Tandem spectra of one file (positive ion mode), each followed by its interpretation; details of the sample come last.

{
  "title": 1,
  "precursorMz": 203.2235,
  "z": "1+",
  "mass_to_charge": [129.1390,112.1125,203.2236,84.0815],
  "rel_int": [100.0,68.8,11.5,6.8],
  "ion": ["C7H17N2+ (C3H10N2 lost)","","precursor","C5H10N+"]
}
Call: [M+H]+, C10H26N4, NCCCNCCCCNCCCN, Spermine [level 2]. (Organonitrogen compounds). Eluted at 6.9 min.

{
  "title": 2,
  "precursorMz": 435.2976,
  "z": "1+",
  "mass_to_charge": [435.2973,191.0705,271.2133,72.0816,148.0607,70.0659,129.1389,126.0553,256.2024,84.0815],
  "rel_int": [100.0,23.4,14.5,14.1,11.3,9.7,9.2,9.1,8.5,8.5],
  "ion": ["precursor","C11H11O3+","C13H27N4O2+","C4H10N+","C5H10NO4+","C4H8N+","C7H17N2+","C6H8NO2+","C13H26N3O2+","C5H10N+"]
}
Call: C23H39N4O4+ fits the precursor and fragments; [M+H]+ of C23H38N4O4. Structure not assigned. Eluted at 7.1 min.

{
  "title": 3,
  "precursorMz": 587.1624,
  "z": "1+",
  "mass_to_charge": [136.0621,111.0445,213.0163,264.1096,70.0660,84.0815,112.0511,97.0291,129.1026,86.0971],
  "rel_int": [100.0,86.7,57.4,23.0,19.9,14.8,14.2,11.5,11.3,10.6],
  "ion": ["","C6H7O2+","","","C4H8N+","C5H10N+","C4H6N3O+","C5H5O2+","C6H13N2O+","C5H12N+"]
}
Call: C20H28N8O11P+; most likely C20H27N8O11P as [M+H]+. No structure assigned. Estimated probability 0.87. Eluted at 7.4 min.

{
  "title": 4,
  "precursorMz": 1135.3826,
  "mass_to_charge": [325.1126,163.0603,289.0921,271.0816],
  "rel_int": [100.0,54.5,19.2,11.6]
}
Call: Unassigned. Eluted at 7.4 min.

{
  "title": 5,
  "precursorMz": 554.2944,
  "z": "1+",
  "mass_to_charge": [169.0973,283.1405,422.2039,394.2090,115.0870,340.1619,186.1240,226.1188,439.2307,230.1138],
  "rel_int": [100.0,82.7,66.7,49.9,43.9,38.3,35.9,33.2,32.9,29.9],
  "ion": ["C8H13N2O2+","","C19H28N5O6+","C18H28N5O5+","C5H11N2O+","C14H22N5O5+","C8H16N3O2+","C10H16N3O3+","C19H31N6O6+","C9H16N3O4+"]
}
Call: C24H40N7O8+; most likely C24H39N7O8 as [M+H]+. No structure assigned. Likely class: Polypeptides. Estimated probability 0.99. Eluted at 7.5 min.

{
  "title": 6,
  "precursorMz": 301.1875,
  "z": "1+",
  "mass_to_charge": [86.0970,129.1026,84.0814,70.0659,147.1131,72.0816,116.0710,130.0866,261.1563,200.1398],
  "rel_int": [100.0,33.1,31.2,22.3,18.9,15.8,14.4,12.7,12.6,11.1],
  "ion": ["C5H12N+","C6H13N2O+","C5H10N+","C4H8N+","C6H15N2O2+","C4H10N+","C5H10NO2+","C6H12NO2+","C10H21N4O4+ (C3H4 lost)","C9H18N3O2+"]
}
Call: Formula C13H24N4O4 ([M+H]+), rings plus double bonds: 4. No structure assigned. Eluted at 7.8 min.

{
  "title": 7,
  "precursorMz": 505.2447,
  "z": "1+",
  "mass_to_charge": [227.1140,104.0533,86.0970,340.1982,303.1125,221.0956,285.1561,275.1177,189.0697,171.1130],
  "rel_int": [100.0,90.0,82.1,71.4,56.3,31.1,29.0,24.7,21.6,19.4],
  "ion": ["","C4H10NS+","C5H12N+","C15H26N5O4+","C11H19N4O4S+","","","C10H19N4O3S+","C7H13N2O2S+","C8H15N2O2+"]
}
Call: C20H37N6O7S+; most likely C20H36N6O7S as [M+H]+. No structure assigned. Likely class: Polypeptides. Estimated probability 0.98. Eluted at 7.8 min.

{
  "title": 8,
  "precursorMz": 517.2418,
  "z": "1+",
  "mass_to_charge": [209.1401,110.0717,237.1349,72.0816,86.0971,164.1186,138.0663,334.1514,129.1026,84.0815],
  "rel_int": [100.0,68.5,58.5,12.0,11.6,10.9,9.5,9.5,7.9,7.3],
  "ion": ["","C5H8N3+","","C4H10N+","C5H12N+","C9H14N3+","C6H8N3O+","C15H20N5O4+","C6H13N2O+","C5H10N+"]
}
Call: C24H33N6O7+; most likely C24H32N6O7 as [M+H]+. No structure assigned. Likely class: Polypeptides. Estimated probability 1.00. Eluted at 7.8 min.
Structure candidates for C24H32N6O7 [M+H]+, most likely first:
  15% CC(C)C(NC(=O)C(N)Cc1cnc[nH]1)C(=O)NC(CC(=O)O)C(=O)NC(Cc1ccccc1)C(=O)O (in silico)
  85% not listed

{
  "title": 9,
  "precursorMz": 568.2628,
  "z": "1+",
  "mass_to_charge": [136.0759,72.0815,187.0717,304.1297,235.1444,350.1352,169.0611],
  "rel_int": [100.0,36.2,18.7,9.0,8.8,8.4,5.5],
  "ion": ["C8H10NO+","C4H10N+","C7H11N2O4+","C15H18N3O4+","C13H19N2O2+","C16H20N3O6+","C7H9N2O3+"]
}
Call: C25H38N5O10+; most likely C25H37N5O10 as [M+H]+. No structure assigned. Estimated probability 0.91. Eluted at 7.9 min.
Structure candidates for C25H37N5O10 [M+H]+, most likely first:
  13% CC(C)C(NC(=O)C(Cc1ccc(O)cc1)NC(=O)CNC(=O)C(N)CCC(=O)O)C(=O)NC(C(=O)O)C(C)O (in silico)
  87% not listed

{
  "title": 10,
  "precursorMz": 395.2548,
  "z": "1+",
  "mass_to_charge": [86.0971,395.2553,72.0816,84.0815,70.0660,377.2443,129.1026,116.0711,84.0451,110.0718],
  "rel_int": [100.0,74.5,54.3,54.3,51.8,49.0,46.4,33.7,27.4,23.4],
  "ion": ["C5H12N+","precursor","C4H10N+","C5H10N+","C4H8N+","C21H33N2O4+ (H2O lost)","C6H13N2O+","C5H10NO2+","C4H6NO+",""]
}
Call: Ion formula probably C21H35N2O5+. Estimated probability 0.76. Eluted at 8.0 min.

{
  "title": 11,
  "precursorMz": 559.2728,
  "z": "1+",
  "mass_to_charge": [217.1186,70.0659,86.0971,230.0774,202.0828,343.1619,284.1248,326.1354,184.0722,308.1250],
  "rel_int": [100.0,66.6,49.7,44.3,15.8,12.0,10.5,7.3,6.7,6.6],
  "ion": ["C9H17N2O4+","C4H8N+","C5H12N+","C8H12N3O5+","C7H12N3O4+","","C12H18N3O5+","C14H20N3O6+","C7H10N3O3+","C14H18N3O5+"]
}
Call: C23H39N6O10+; most likely C23H38N6O10 as [M+H]+. No structure assigned. Likely class: Polypeptides. Estimated probability 0.99. Eluted at 8.1 min.

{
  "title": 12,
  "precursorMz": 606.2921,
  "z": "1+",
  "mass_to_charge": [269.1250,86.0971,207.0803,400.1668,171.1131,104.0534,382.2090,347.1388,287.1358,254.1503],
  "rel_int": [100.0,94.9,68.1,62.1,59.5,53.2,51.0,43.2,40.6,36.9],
  "ion": ["","C5H12N+","","","C8H15N2O2+","C4H10NS+","","","","C12H20N3O3+"]
}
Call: C24H44N7O9S+; most likely C24H43N7O9S as [M+H]+. No structure assigned. Likely class: Polypeptides. Estimated probability 0.99. Eluted at 8.2 min.

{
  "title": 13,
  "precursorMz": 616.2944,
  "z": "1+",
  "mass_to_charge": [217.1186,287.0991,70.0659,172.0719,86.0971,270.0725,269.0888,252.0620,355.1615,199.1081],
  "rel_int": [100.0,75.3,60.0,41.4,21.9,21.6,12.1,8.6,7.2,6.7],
  "ion": ["C9H17N2O4+","","C4H8N+","C6H10N3O3+","C5H12N+","C10H12N3O6+","","C10H10N3O5+","","C9H15N2O3+"]
}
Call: C25H42N7O11+; most likely C25H41N7O11 as [M+H]+. No structure assigned. Likely class: Peptidomimetics. Estimated probability 0.94. Eluted at 8.2 min.

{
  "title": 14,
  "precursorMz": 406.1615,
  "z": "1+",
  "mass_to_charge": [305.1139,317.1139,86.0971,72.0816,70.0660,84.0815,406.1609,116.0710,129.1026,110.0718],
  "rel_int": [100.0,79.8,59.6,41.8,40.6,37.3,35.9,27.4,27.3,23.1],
  "ion": ["C15H17N2O5+","C16H17N2O5+ (C3H7NO2 lost)","C5H12N+","C4H10N+","C4H8N+","C5H10N+","precursor","C5H10NO2+","C6H13N2O+","C5H8N3+"]
}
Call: Ion formula probably C19H24N3O7+. Estimated probability 0.65. Eluted at 8.2 min.

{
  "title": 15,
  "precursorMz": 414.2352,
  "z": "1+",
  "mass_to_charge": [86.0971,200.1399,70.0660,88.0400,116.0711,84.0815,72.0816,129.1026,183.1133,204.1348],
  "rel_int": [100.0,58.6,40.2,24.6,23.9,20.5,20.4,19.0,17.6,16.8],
  "ion": ["C5H12N+","C9H18N3O2+","C4H8N+","C3H6NO2+","C5H10NO2+","C5H10N+","C4H10N+","C6H13N2O+","C9H15N2O2+","C8H18N3O3+"]
}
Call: C18H32N5O6+; most likely C18H31N5O6 as [M+H]+. No structure assigned. Likely class: Polypeptides. Estimated probability 0.97. Eluted at 8.3 min.

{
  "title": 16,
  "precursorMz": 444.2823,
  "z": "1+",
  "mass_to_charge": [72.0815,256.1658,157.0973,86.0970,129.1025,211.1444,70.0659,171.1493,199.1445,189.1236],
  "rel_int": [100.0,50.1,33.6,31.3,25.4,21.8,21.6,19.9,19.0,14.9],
  "ion": ["C4H10N+","C12H22N3O3+","C7H13N2O2+","C5H12N+","C6H13N2O+","C11H19N2O2+","C4H8N+","C9H19N2O+","C10H19N2O2+","C8H17N2O3+"]
}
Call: C20H38N5O6+; most likely C20H37N5O6 as [M+H]+. No structure assigned. Likely class: Carboxylic acids and derivatives. Estimated probability 0.94. Eluted at 8.3 min.
Structure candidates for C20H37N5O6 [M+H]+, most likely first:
  12% CC(NC(=O)C(NC(=O)C(NC(=O)C(NC(=O)CN)C(C)C)C(C)C)C(C)C)C(=O)O (in silico)
  3% CC(NC(=O)C(NC(=O)C(NC(=O)CN)C(C)C)C(C)C)C(=O)NC(C(=O)O)C(C)C (in silico)
  85% not listed

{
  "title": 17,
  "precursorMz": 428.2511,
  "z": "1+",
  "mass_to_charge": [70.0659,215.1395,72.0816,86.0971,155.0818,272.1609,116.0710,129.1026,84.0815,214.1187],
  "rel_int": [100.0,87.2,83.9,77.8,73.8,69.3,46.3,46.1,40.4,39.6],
  "ion": ["C4H8N+","C10H19N2O3+","C4H10N+","C5H12N+","C7H11N2O2+","C12H22N3O4+","C5H10NO2+","C6H13N2O+","C5H10N+","C9H16N3O3+"]
}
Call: C19H34N5O6+; most likely C19H33N5O6 as [M+H]+. No structure assigned. Likely class: Polypeptides. Estimated probability 0.97. Eluted at 8.3 min.
Structure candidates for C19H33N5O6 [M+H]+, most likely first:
  19% CC(C)C(NC(=O)C1CCCN1C(=O)CNC(=O)C(NC(=O)CN)C(C)C)C(=O)O (in silico)
  81% not listed

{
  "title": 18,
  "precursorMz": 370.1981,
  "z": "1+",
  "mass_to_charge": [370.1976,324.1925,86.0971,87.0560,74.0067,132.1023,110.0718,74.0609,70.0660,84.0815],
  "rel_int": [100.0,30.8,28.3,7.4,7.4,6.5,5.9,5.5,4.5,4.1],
  "ion": ["precursor","C16H26N3O4+ (CH2O2 lost)","C5H12N+","C3H7N2O+","","C6H14NO2+","C5H8N3+","C3H8NO+","C4H8N+","C5H10N+"]
}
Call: Ion formula probably C17H28N3O6+. Another ion of the same compound would help confirm this. Estimated probability 0.88. Eluted at 8.4 min.

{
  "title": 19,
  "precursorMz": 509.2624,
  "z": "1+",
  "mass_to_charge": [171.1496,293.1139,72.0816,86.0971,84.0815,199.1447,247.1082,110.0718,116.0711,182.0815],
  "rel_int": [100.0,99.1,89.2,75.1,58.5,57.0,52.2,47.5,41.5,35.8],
  "ion": ["C9H19N2O+","C14H17N2O5+","C4H10N+","C5H12N+","C5H10N+","C10H19N2O2+","C13H15N2O3+","C5H8N3+","C5H10NO2+","C9H12NO3+"]
}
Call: C24H37N4O8+; most likely C24H36N4O8 as [M+H]+. No structure assigned. Estimated probability 0.98. Eluted at 8.4 min.
Structure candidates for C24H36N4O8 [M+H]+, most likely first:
  12% CC(C)C(N)C(=O)NC(C(=O)NC(CCC(=O)O)C(=O)NC(Cc1ccc(O)cc1)C(=O)O)C(C)C (in silico)
  88% not listed

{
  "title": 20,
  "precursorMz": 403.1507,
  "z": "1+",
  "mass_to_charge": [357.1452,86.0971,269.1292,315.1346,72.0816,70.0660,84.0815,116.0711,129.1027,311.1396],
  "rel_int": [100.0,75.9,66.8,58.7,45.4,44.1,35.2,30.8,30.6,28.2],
  "ion": ["C19H21N2O5+ (CH2O2 lost)","C5H12N+","C16H17N2O2+","C17H19N2O4+ (C3H4O3 lost)","C4H10N+","C4H8N+","C5H10N+","C5H10NO2+","C6H13N2O+","C18H19N2O3+ (C2H4O4 lost)"]
}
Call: C20H23N2O7+; most likely C20H22N2O7 as [M+H]+. No structure assigned. Likely class: Carboxylic acids and derivatives. Estimated probability 0.94. Eluted at 8.4 min.

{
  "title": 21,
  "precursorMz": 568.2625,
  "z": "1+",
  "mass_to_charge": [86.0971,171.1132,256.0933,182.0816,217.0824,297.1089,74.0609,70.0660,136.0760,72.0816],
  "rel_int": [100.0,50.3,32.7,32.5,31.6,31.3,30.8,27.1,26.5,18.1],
  "ion": ["C5H12N+","C8H15N2O2+","C10H14N3O5+","C9H12NO3+","C8H13N2O5+","C13H17N2O6+","C3H8NO+","C4H8N+","C8H10NO+","C4H10N+"]
}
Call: C25H38N5O10+; most likely C25H37N5O10 as [M+H]+. No structure assigned. Likely class: Polypeptides. Estimated probability 0.99. Eluted at 8.4 min.
Structure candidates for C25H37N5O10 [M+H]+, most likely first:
  15% CCC(C)C(N)C(=O)NCC(=O)NC(C(=O)NC(CC(=O)O)C(=O)NC(Cc1ccc(O)cc1)C(=O)O)C(C)O (in silico)
  85% not listed

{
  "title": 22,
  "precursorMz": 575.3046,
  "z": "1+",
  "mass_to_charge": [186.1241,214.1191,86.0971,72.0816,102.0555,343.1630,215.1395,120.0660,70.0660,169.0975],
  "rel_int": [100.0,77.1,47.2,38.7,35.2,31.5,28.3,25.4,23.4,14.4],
  "ion": ["C8H16N3O2+","C9H16N3O3+","C5H12N+","C4H10N+","C4H8NO2+","","C10H19N2O3+","C4H10NO3+","C4H8N+","C8H13N2O2+"]
}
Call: C24H43N6O10+; most likely C24H42N6O10 as [M+H]+. No structure assigned. Likely class: Carboxylic acids and derivatives. Estimated probability 0.99. Eluted at 8.5 min.

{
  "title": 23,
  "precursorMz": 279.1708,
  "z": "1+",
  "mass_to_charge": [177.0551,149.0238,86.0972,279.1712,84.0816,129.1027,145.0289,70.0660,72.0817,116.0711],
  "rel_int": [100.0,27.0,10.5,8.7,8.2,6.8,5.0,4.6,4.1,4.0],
  "ion": ["C10H9O3+","C8H5O3+","C5H12N+","precursor","C5H10N+","C6H13N2O+","C9H5O2+","C4H8N+","C4H10N+","C5H10NO2+"]
}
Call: C15H23N2O3+; most likely C15H22N2O3 as [M+H]+. No structure assigned. Estimated probability 0.90. Eluted at 8.6 min.
Structure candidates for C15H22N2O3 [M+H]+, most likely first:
  22% Feruloylcadaverine, COc1cc(C=CC(=O)NCCCCCN)ccc1O
  78% not listed

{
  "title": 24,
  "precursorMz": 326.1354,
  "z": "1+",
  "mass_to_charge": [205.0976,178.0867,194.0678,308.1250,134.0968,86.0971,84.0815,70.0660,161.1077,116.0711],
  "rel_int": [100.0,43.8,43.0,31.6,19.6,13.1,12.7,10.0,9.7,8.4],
  "ion": ["C11H13N2O2+","C10H12NO2+","C6H12NO6+","C14H18N3O5+ (H2O lost)","C9H12N+","C5H12N+","C5H10N+","C4H8N+","C10H13N2+","C5H10NO2+"]
}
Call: Ion formula probably C14H20N3O6+. Estimated probability 0.63. Eluted at 8.7 min.

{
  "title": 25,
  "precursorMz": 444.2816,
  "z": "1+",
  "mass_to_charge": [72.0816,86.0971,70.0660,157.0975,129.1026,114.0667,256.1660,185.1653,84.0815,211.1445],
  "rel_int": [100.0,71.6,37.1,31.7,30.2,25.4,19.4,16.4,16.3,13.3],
  "ion": ["C4H10N+","C5H12N+","C4H8N+","C7H13N2O2+","C6H13N2O+","C4H8N3O+","C12H22N3O3+","C10H21N2O+","C5H10N+","C11H19N2O2+"]
}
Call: C20H38N5O6+; most likely C20H37N5O6 as [M+H]+. No structure assigned. Estimated probability 0.92. Eluted at 8.8 min.
Structure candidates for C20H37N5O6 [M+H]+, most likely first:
  12% CC(NC(=O)C(NC(=O)C(NC(=O)C(NC(=O)CN)C(C)C)C(C)C)C(C)C)C(=O)O (in silico)
  3% CC(NC(=O)C(NC(=O)C(NC(=O)CN)C(C)C)C(C)C)C(=O)NC(C(=O)O)C(C)C (in silico)
  85% not listed

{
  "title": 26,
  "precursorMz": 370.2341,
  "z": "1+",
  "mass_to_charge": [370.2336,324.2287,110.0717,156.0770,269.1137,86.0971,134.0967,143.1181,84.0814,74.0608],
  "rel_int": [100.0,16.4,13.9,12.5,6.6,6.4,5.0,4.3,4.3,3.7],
  "ion": ["precursor","C17H30N3O3+ (CH2O2 lost)","C5H8N3+","C6H10N3O2+","C12H17N2O5+","C5H12N+","C9H12N+","C7H15N2O+","C5H10N+","C3H8NO+"]
}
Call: Ion formula probably C18H32N3O5+. Estimated probability 0.87. Eluted at 8.8 min.

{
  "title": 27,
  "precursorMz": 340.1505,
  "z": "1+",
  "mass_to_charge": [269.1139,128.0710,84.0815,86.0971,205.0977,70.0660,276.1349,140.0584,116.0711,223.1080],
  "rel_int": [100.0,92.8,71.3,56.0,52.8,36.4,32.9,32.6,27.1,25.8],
  "ion": ["C12H17N2O5+ (C3H5NO lost)","C6H10NO2+","C5H10N+","C5H12N+","C11H13N2O2+","C4H8N+","C14H18N3O3+ (CH2O2 + H2O lost)","C6H8N2O2+•","C5H10NO2+","C11H15N2O3+"]
}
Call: Ion formula probably C15H22N3O6+. Estimated probability 0.59. Eluted at 8.8 min.

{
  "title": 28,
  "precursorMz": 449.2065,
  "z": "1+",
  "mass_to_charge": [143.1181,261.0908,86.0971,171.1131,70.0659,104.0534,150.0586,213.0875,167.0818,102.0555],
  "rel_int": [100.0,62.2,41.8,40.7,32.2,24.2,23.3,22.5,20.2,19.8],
  "ion": ["C7H15N2O+","C10H17N2O4S+","C5H12N+","C8H15N2O2+","C4H8N+","C4H10NS+","C5H12NO2S+","C9H13N2O4+","C8H11N2O2+","C4H8NO2+"]
}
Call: C18H33N4O7S+; most likely C18H32N4O7S as [M+H]+. No structure assigned. Likely class: Polypeptides. Estimated probability 0.95. Eluted at 8.8 min.
Structure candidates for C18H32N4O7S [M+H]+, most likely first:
  14% CCC(C)C(NC(=O)CN)C(=O)NC(CCC(=O)O)C(=O)NC(CCSC)C(=O)O (in silico)
  86% not listed

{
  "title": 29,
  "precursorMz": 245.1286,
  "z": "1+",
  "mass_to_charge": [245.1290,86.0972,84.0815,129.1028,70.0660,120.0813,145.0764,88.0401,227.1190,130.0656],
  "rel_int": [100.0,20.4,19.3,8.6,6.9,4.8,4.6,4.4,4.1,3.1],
  "ion": ["precursor","C5H12N+","C5H10N+","C6H13N2O+","C4H8N+","C8H10N+","C9H9N2+","C3H6NO2+","C14H15N2O+ (H2O lost)","C9H8N+"]
}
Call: Ion formula C14H17N2O2+; adduct and structure open. Estimated probability 0.98. Eluted at 8.9 min.

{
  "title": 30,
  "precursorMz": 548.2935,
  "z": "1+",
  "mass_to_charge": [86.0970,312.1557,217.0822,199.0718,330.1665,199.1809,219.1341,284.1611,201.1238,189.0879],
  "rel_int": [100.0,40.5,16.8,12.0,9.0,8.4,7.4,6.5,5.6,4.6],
  "ion": ["C5H12N+","C14H22N3O5+","C8H13N2O5+","C8H11N2O4+","C14H24N3O6+","C11H23N2O+","C9H19N2O4+","C13H22N3O4+","C9H17N2O3+","C7H13N2O4+"]
}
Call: C23H42N5O10+; most likely C23H41N5O10 as [M+H]+. No structure assigned. Estimated probability 0.97. Eluted at 8.9 min.

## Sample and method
Organism or sample type: Mus musculus
MS platform: Q-Exactive
Study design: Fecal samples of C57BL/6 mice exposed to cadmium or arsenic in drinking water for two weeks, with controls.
This injection: method: nanoLC Q-Exactive positive DDA; medium: drinking water; material: feces; time: 2 weeks exposure; strain: C57BL/6
Title: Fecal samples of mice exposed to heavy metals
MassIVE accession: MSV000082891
